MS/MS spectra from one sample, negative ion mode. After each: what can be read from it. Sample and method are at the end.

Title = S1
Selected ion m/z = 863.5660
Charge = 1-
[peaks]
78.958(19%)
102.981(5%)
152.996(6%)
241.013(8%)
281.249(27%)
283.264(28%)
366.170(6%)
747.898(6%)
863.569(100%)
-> [M-H]- of PI 18:0_18:1, C45H85O13P (rule-based lipid annotation). Elutes at 802 s.
Peaks:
- 863.569 C45H84O13P- precursor
- 366.170 C19H26O7-•
- 281.249 C18H33O2-
- 241.013 C6H10O8P-
- 152.996 C3H6O5P-

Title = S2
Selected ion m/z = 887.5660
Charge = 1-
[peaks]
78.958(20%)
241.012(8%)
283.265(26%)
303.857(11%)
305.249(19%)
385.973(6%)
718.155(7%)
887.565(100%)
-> Level 3: PI 18:0_20:3 | C47H85O13P | [M-H]-. Elutes at 785 s.

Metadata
Organism or sample type: Mus musculus
Acquired on: Thermo Q Exactive HF hybrid Orbitrap
Sample: treatment: vehicle; material: Cultured cells; vehicle: Vehicle; chromatography: HILIC; WatersTM CSH-C18 (2.1 x100 mm, 1.7 μm)
Project: Targeting Pancreatic Cancer Metabolic Dependencies through Glutamine Antagonism (Lipidomics mus musculus)
Repository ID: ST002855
